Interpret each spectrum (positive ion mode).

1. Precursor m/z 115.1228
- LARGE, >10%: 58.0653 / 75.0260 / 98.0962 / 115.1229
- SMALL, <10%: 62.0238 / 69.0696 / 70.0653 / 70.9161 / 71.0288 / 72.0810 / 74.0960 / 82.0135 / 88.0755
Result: Ion formula C6H15N2+; adduct and structure open. Estimated probability 1.00. tR 14.1 min.
Assigned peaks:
  115.1229 C6H15N2+ precursor
  98.0962 C6H12N+ loss of NH3
  74.0960 C4H12N+ loss of C2H3N
  72.0810 C4H10N+ loss of C2H5N
  70.0653 C4H8N+ loss of C2H7N
  69.0696 C5H9+ loss of CH6N2
  58.0653 C3H8N+ loss of C3H7N

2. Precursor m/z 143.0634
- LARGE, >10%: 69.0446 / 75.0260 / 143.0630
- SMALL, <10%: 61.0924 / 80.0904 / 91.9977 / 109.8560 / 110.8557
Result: Likely formula C6H10N2S ([M+H]+, ion C6H11N2S+). Estimated probability 0.92. tR 12.5 min.
Assigned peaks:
  143.0630 C6H11N2S+ precursor
  75.0260 C3H7S+ loss of C3H4N2
  69.0446 C3H5N2+ loss of C3H6S
Possible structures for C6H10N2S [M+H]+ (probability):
  2-pyrazol-1-ylpropane-2-thiol, CC(C)(S)n1cccn1 0.12
  3-imidazol-1-ylpropane-1-thiol, SCCCn1ccnc1 0.04
  2-imidazol-1-ylpropane-2-thiol, CC(C)(S)n1ccnc1 0.04
  not listed 0.80

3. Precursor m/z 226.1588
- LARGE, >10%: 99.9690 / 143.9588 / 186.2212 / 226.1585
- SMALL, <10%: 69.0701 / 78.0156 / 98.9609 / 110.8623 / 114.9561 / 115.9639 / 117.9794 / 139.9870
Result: Unassigned. tR 11.6 min.

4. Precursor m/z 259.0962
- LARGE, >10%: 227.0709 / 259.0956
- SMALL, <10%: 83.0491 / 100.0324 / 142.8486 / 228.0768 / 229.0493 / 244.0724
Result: Ion formula C15H15O4+; adduct and structure open. Estimated probability 1.00. tR 11.1 min.
Assigned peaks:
  259.0956 C15H15O4+ precursor
  244.0724 C14H12O4+•
  229.0493 C13H9O4+ loss of C2H6
  227.0709 C14H11O3+ loss of CH4O
  83.0491 C5H7O+

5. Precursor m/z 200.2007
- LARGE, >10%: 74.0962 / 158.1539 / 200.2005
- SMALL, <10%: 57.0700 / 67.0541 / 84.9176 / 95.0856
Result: Likely formula C12H25NO ([M+H]+, ion C12H26NO+). Estimated probability 0.96. tR 12.9 min.
Assigned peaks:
  200.2005 C12H26NO+ precursor
  158.1539 C9H20NO+ loss of C3H6
  95.0856 C7H11+
  74.0962 C4H12N+
  67.0541 C5H7+
  57.0700 C4H9+
Possible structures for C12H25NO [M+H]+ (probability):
  N,N-diethyloctanamide, CCCCCCCC(=O)N(CC)CC 0.13
  N-methyl-N-propyloctanamide, CCCCCCCC(=O)N(C)CCC 0.08
  N-methyl-N-propan-2-yloctanamide, CCCCCCCC(=O)N(C)C(C)C 0.04
  not listed 0.75

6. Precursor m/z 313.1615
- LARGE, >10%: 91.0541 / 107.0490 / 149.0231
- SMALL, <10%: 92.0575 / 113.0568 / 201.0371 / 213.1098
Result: Likely formula C14H26O6 ([M+Na]+, ion C14H26NaO6+). This ion alone may not settle the call. Estimated probability 0.92. tR 11.0 min.
Assigned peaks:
  213.1098 C9H18NaO4+
  201.0371 C6H10NaO6+
  113.0568 C4H10NaO2+
  107.0490 C7H7O+
  91.0541 C7H7+

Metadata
The study covers: Aspergillaceae sp., Meruliaceae sp.
Acquired on: Q Exactive Plus
Study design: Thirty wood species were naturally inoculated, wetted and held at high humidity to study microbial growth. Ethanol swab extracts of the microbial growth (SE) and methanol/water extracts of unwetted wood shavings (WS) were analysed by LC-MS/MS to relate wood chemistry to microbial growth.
Extract: ethanol swab extract
Material: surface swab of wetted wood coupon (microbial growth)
Method: reverse phase LC-MS/MS, Q Exactive Plus
Project: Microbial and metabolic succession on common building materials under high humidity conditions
Tags: metabolomics, built environment, wood
